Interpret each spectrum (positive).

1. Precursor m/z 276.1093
large, above 25% of base peak: 188.056 [C7H10NO5+],128.034 [C5H6NO3+],156.029 [C6H6NO4+],110.024 [C5H4NO2+],276.107 [C11H18NO7+ precursor],112.039 [C5H6NO2+],230.102 [C10H16NO5+] | small, below 25%: 160.061 [C6H10NO4+],212.092 [C10H14NO4+],244.082 [C10H14NO6+],123.044 [C7H7O2+],144.066 [C6H10NO3+],142.049 [C6H8NO3+],84.045 [C4H6NO+],86.097 [C5H12N+],116.070 [C5H10NO2+],142.086 [C7H12NO2+],119.050 [C8H7O+]
Annotation?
C11H18NO7+; most likely C11H17NO7 as [M+H]+. No structure assigned. Eluted at 3.9 min.

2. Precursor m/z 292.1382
large, above 25% of base peak: 246.134 [C11H20NO5+],88.039 [C3H6NO2+] | small, below 25%: 98.096 [C6H12N+],144.102 [C7H14NO2+],292.137 [C12H22NO7+ precursor],128.034 [C5H6NO3+],246.098 [C10H16NO6+],228.123 [C11H18NO4+],228.087 [C10H14NO5+],131.034 [C5H7O4+],274.092,171.089,123.044,145.050,126.091,103.039,142.086,188.093
Which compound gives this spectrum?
C12H22NO7+; most likely C12H21NO7 as [M+H]+. No structure assigned. Class: Carboxylic acids and derivatives. Eluted at 3.7 min.

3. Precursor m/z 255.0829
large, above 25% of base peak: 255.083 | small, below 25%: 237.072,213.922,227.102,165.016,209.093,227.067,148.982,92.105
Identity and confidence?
Unassigned. Eluted at 3.6 min.

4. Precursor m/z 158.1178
large, above 25% of base peak: 158.118 [C8H16NO2+ precursor],98.096 [C6H12N+],86.060 [C4H8NO+],140.107 [C8H14NO+],87.068 | small, below 25%: 112.076 [C6H10NO+],125.003,88.076 [C4H10NO+],106.992,111.968,122.096 [C8H12N+],97.008,96.081 [C6H10N+],98.060 [C5H8NO+],129.979,112.112,88.953,97.065
What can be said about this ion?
C8H16NO2+; most likely C8H15NO2 as [M+H]+. No structure assigned. Eluted at 3.5 min.

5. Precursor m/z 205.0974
large, above 25% of base peak: 188.071 [C11H10NO2+],146.060 [C9H8NO+] | small, below 25%: 144.081 [C10H10N+],118.065 [C8H8N+],205.097 [C11H13N2O2+ precursor],159.092 [C10H11N2+],132.081 [C9H10N+],170.060 [C11H8NO+]
Best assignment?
[M+H]+ of Tryptophan (C11H12N2O2); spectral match. c1(CC(N)C(=O)O)c[nH]c2ccccc12 The isomer O=C(O)CNCc1c[nH]c2ccccc12 fits about as well. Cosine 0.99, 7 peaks. Eluted at 3.7 min.

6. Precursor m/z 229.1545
large, above 25% of base peak: 116.071 [C5H10NO2+],183.113 [C9H15N2O2+],86.097 [C5H12N+],211.108 | small, below 25%: 84.045 [C4H6NO+],229.154 [C11H21N2O3+ precursor],113.057,138.091 [C8H12NO+],121.065 [C8H9O+],155.118 [C8H15N2O+]
What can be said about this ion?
C11H21N2O3+; most likely C11H20N2O3 as [M+H]+. No structure assigned. Eluted at 4.1 min.

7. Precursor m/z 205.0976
large, above 25% of base peak: 188.071 [C11H10NO2+],146.060 [C9H8NO+] | small, below 25%: 144.081 [C10H10N+],118.065 [C8H8N+],159.092 [C10H11N2+],132.081 [C9H10N+],170.060 [C11H8NO+],205.097 [C11H13N2O2+ precursor]
Annotation?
C11H12N2O2, seen as [M+H]+. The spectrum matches Tryptophan, NC(Cc1c[nH]c2ccccc12)C(=O)O (MSI level 2). Could also be O=C(O)CNCc1c[nH]c2ccccc12. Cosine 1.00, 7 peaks. Eluted at 3.9 min.

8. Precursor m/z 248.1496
large, above 25% of base peak: 102.055 [C4H8NO2+],188.128 [C9H18NO3+],158.118 [C8H16NO2+],248.150 [C11H22NO5+ precursor] | small, below 25%: 86.097 [C5H12N+],146.118 [C7H16NO2+],128.107 [C7H14NO+],130.123 [C7H16NO+],156.065,224.927,118.086 [C5H12NO2+],170.118,212.127,212.091,152.107,98.096,92.976
Annotation?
C11H22NO5+; most likely C11H21NO5 as [M+H]+. No structure assigned. Eluted at 3.7 min.

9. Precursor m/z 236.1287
large, above 25% of base peak: 190.123 [C12H16NO+] | small, below 25%: 236.128 [C13H18NO3+ precursor],119.073 [C8H9N+•],159.065,172.112 [C12H14N+],193.134,120.081,91.054,181.134,87.068,131.049,103.054,131.085,107.049,118.065,218.117,157.089,88.076
Annotation?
C13H18NO3+; most likely C13H17NO3 as [M+H]+. No structure assigned. Eluted at 3.8 min.
Ranked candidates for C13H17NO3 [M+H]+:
- 0.11 CCc1ccccc1OC(=O)C1CC(O)CN1
- 0.89 other

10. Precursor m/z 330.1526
large, above 25% of base peak: 330.153 [C13H25NNaO7+ precursor],210.110 [C9H17NNaO3+] | small, below 25%: 143.032 [C4H8NaO4+],168.100 [C7H15NNaO2+],294.130,240.121 [C10H19NNaO4+],178.084 [C8H13NNaO2+],95.010,180.100,201.061,302.054,284.046,152.135,137.819
What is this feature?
C13H25NNaO7+; most likely C13H25NO7 as [M+Na]+. No structure assigned. Eluted at 4.0 min.

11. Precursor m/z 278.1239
large, above 25% of base peak: 214.108 [C10H16NO4+],232.118 [C10H18NO5+],158.045 [C6H8NO4+] | small, below 25%: 186.112 [C9H16NO3+],146.045 [C5H8NO4+],260.112,130.050 [C5H8NO3+],230.065,196.097,86.097 [C5H12N+],156.065 [C7H10NO3+],158.118,168.102 [C9H14NO2+],102.055 [C4H8NO2+],144.066 [C6H10NO3+],232.064,90.977,172.060 [C7H10NO4+]
What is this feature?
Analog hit: Leucinopine | CC(C)CC(NC(CCC(=O)O)C(=O)O)C(=O)O | [M+H]+ | delta +15.9949 | +O. Likely C11H19NO7, observed as [M+H]+. Likely change: an extra oxygen (hydroxylated or oxidized form). Treat the relationship as a lead only. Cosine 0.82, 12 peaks. Eluted at 3.5 min.

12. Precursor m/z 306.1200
large, above 25% of base peak: 260.113 [C11H18NO6+],288.107 [C12H18NO7+],128.107 [C7H14NO+],242.103 [C11H16NO5+] | small, below 25%: 214.107 [C10H16NO4+],86.097 [C5H12N+],172.096 [C8H14NO3+],156.102 [C8H14NO2+],196.096 [C10H14NO3+],232.118 [C10H18NO5+],146.044 [C5H8NO4+],128.034 [C5H6NO3+],174.040 [C6H8NO5+],140.034,198.113,178.086,224.092,127.039
Which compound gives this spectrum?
C12H20NO8+; most likely C12H19NO8 as [M+H]+. No structure assigned. Class: Carboxylic acids and derivatives. Eluted at 3.8 min.

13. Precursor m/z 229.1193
large, above 25% of base peak: 183.113 [C9H15N2O2+],116.071 [C5H10NO2+],84.045 [C4H6NO+],118.086 [C5H12NO2+],86.097 [C5H12N+] | small, below 25%: 229.121,138.091 [C8H12NO+],155.118 [C8H15N2O+],211.108 [C10H15N2O3+],113.058,121.065,128.034
Identity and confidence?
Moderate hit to Pyroglutamylvaline, C(=O)(NC(C(=O)O)C(C)C)C1CCC(=O)N1; C10H16N2O4 as [M+H]+. The formula is firmer than the structure. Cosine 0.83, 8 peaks. Eluted at 3.9 min.

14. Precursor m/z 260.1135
large, above 25% of base peak: 214.108 [C10H16NO4+],260.114 [C11H18NO6+ precursor],130.050 [C5H8NO3+],186.113 [C9H16NO3+],86.097 [C5H12N+],158.045 [C6H8NO4+] | small, below 25%: 146.045 [C5H8NO4+],196.097 [C10H14NO3+],242.101,144.102 [C7H14NO2+],168.102 [C9H14NO2+],214.143,84.044 [C4H6NO+],102.055 [C4H8NO2+],140.107 [C8H14NO+],186.172,128.034 [C5H6NO3+],85.065 [C5H9O+]
Which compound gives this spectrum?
Composition C11H18NO6+; not identified further. Eluted at 3.5 min.

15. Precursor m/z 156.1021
large, above 25% of base peak: 156.102 [C8H14NO2+ precursor] | small, below 25%: 138.091 [C8H12NO+],139.075 [C8H11O2+],111.080 [C7H11O+],95.086 [C7H11+],93.070 [C7H9+],110.096 [C7H12N+],97.028 [C5H5O2+],109.065 [C7H9O+],105.073,114.967,113.060 [C6H9O2+],95.049 [C6H7O+],113.964,128.107 [C7H14NO+],121.065 [C8H9O+],96.081 [C6H10N+],133.105
Which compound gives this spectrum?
Composition C8H14NO2+; not identified further. Eluted at 4.1 min.

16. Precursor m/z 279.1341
large, above 25% of base peak: 116.071 [C5H10NO2+ from *N1CCCC1C(=O)O],136.076 [C8H10NO+ tyrosine immonium],279.134 [C14H19N2O4+ precursor] | small, below 25%: 215.111,149.023 [C8H5O3+],119.049 [C8H7O+],247.107,237.907,91.054 [C7H7+ benzyl/tropylium],262.108 [C14H16NO4+]
Identity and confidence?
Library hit: tyrosyl-proline; C14H18N2O4; [M+H]+; NC(Cc1ccc(O)cc1)C(=O)N1CCCC1C(=O)O. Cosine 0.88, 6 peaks. Eluted at 3.9 min.

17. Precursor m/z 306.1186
large, above 25% of base peak: 260.113 [C11H18NO6+],128.107 [C7H14NO+],288.108 [C12H18NO7+],242.102 [C11H16NO5+] | small, below 25%: 214.107 [C10H16NO4+],232.118 [C10H18NO5+],156.102 [C8H14NO2+],196.097 [C10H14NO3+],146.044 [C5H8NO4+],140.034 [C6H6NO3+],224.092,126.092,129.114,174.039,264.873,198.113,128.034,127.040
Which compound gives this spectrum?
Composition C12H20NO8+; not identified further. Eluted at 3.7 min.

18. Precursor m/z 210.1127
large, above 25% of base peak: 210.113 [C11H16NO3+ precursor],192.102 [C11H14NO2+],164.107 [C10H14NO+] | small, below 25%: 124.076 [C7H10NO+],87.044 [C4H7O2+],150.091 [C9H12NO+],151.039,180.102
What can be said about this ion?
Composition C11H16NO3+; not identified further. Eluted at 4.1 min.

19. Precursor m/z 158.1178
large, above 25% of base peak: 158.118 [C8H16NO2+ precursor],98.097 [C6H12N+],86.060 [C4H8NO+],140.107 [C8H14NO+],87.068,112.076 [C6H10NO+] | small, below 25%: 125.003,106.992,98.060 [C5H8NO+],88.076 [C4H10NO+],111.968,97.008,122.097 [C8H12N+],96.081 [C6H10N+],129.979,112.112,97.065,78.997
What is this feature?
C8H16NO2+; most likely C8H15NO2 as [M+H]+. No structure assigned. Eluted at 3.5 min.

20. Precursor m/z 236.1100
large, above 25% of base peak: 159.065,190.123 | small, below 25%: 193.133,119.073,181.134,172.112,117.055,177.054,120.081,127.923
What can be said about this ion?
No confident match or formula. Eluted at 3.8 min.

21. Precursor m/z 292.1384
large, above 25% of base peak: 246.134 [C11H20NO5+],88.039 [C3H6NO2+] | small, below 25%: 98.096 [C6H12N+],144.102 [C7H14NO2+],292.139 [C12H22NO7+ precursor],228.123 [C11H18NO4+],246.098 [C10H16NO6+],274.092,128.034 [C5H6NO3+],145.050 [C6H9O4+],228.087,114.092,260.101,142.086,131.034,103.039,126.091,116.107
Best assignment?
C12H22NO7+; most likely C12H21NO7 as [M+H]+. No structure assigned. Class: Carboxylic acids and derivatives. Eluted at 3.5 min.

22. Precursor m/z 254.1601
large, above 25% of base peak: 85.029 [C4H5O2+],145.050,127.039 [C6H7O3+],97.029 [C5H5O2+] | small, below 25%: 109.029 [C6H5O2+],163.061,91.039 [C3H7O3+],99.044 [C5H7O2+],81.034,184.108,87.044,195.112
Annotation?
C10H24NO6+; most likely C10H20O6 as [M+NH4]+. No structure assigned. Eluted at 4.0 min.
Ranked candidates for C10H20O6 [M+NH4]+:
- 0.15 Butyl-a-glucopyranoside, CCCCOC1OC(CO)C(O)C(O)C1O
- 0.09 2-butan-2-yloxy-6-(hydroxymethyl)oxane-3,4,5-triol, CCC(C)OC1OC(CO)C(O)C(O)C1O
- 0.07 2-(hydroxymethyl)-6-(2-methylpropoxy)oxane-3,4,5-triol, CC(C)COC1OC(CO)C(O)C(O)C1O
- 0.03 n-butyl-beta-d-fructopyranoside, CCCCOC1(CO)OCC(O)C(O)C1O
- 0.66 other

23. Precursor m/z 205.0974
large, above 25% of base peak: 188.071 [C11H10NO2+],146.060 [C9H8NO+] | small, below 25%: 144.081 [C10H10N+],118.065 [C8H8N+],159.092 [C10H11N2+],205.097 [C11H13N2O2+ precursor],170.060 [C11H8NO+],132.081 [C9H10N+],143.073
Best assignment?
Tryptophan, C11H12N2O2, [M+H]+, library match (level 2). SMILES NC(Cc1c[nH]c2ccccc12)C(=O)O Could also be O=C(O)CNCc1c[nH]c2ccccc12. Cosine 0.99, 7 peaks. Eluted at 4.0 min.

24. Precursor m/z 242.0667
large, above 25% of base peak: 182.045 [C8H8NO4+],224.056 [C10H10NO5+],242.067 [C10H12NO6+ precursor],126.055 [C6H8NO2+],210.040 [C9H8NO5+],196.060 [C9H10NO4+] | small, below 25%: 154.050 [C7H8NO3+],140.071 [C7H10NO2+],164.034 [C8H6NO3+],98.024 [C4H4NO2+],159.970,124.039 [C6H6NO2+],110.060 [C6H8NO+],214.071 [C9H12NO5+],168.066 [C8H10NO3+],224.090,138.055 [C7H8NO2+],136.039 [C7H6NO2+]
Annotation?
Composition C10H12NO6+; not identified further. Eluted at 3.9 min.

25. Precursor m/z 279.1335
large, above 25% of base peak: 136.076 [C8H10NO+],116.071 [C5H10NO2+],279.134 [C14H19N2O4+ precursor],247.108 [C13H15N2O3+] | small, below 25%: 215.111,149.023 [C8H5O3+],119.049 [C8H7O+],147.044 [C9H7O2+],114.055,80.948,91.054,251.050,106.968
Which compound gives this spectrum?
Composition C14H19N2O4+; not identified further. Eluted at 4.1 min.

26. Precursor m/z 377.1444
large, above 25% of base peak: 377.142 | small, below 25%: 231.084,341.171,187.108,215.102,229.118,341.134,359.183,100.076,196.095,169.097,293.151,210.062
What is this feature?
Not annotated. Eluted at 4.0 min.

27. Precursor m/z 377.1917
large, above 25% of base peak: 341.171 [C16H25N2O6+],293.149 [C15H21N2O4+],216.123 [C10H18NO4+],359.182 [C16H27N2O7+] | small, below 25%: 116.071 [C5H10NO2+],150.091 [C9H12NO+],215.139 [C10H19N2O3+],198.112 [C10H16NO3+],377.191 [C16H29N2O8+ precursor],180.102 [C10H14NO2+],199.120,184.096 [C9H14NO3+],84.081,231.085,323.160,272.094,154.087,86.097
Annotation?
C16H29N2O8+; most likely C16H28N2O8 as [M+H]+. No structure assigned. Eluted at 3.5 min.
Ranked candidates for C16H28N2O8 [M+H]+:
- 0.09 CC(C)C(NCC(=O)C(O)C(O)C(O)CO)C(=O)N1CCCC1C(=O)O (in silico)
- 0.05 CC(C)C(NCC1(O)OC(CO)C(O)C1O)C(=O)N1CCCC1C(=O)O (in silico)
- 0.86 other

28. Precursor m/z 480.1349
large, above 25% of base peak: 172.097 [C8H14NO3+],86.096 [C5H12N+],224.092 [C11H14NO4+],270.097 [C12H16NO6+],132.102 [C6H14NO2+],218.102 [C9H16NO5+],112.039 [C5H6NO2+],198.112 [C10H16NO3+],180.102 [C10H14NO2+],242.102 [C11H16NO5+] | small, below 25%: 157.013 [C6H5O5+],196.097 [C10H14NO3+],154.086 [C8H12NO2+],140.034 [C6H6NO3+],160.024 [C5H6NO5+],462.126 [C18H24NO13+],260.113 [C11H18NO6+],124.039 [C6H6NO2+]
Annotation?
Precursor ion composition C18H26NO14+; no structure assigned. Eluted at 3.5 min.

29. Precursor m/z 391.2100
large, above 25% of base peak: 355.187 [C17H27N2O6+],149.024 [C8H5O3+] | small, below 25%: 373.197 [C17H29N2O7+],229.155 [C11H21N2O3+],214.107 [C10H16NO4+],81.034 [C5H5O+],196.098 [C10H14NO3+],391.207 [C17H31N2O8+ precursor],307.164,111.044,167.034,210.113,160.076,137.071,232.119,341.755,107.107
What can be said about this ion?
C17H31N2O8+; most likely C17H30N2O8 as [M+H]+. No structure assigned. Class: Carboxylic acids and derivatives. Eluted at 3.6 min.
Ranked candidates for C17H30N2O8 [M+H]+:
- 0.11 CC(C)CC(NC(=O)C1CCCN1CC(=O)C(O)C(O)C(O)CO)C(=O)O (in silico)
- 0.03 CCC(C)C(NC(=O)C1CCCN1CC(=O)C(O)C(O)C(O)CO)C(=O)O (in silico)
- 0.86 other

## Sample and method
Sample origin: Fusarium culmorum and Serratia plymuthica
Mass spectrometer: Q-Exactive
Preparation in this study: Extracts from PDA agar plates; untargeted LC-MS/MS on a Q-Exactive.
Sample metadata: treatment: co-culture interaction zone; medium: PDA agar
Data set: Fusarium - Serratia Interaction
Keywords: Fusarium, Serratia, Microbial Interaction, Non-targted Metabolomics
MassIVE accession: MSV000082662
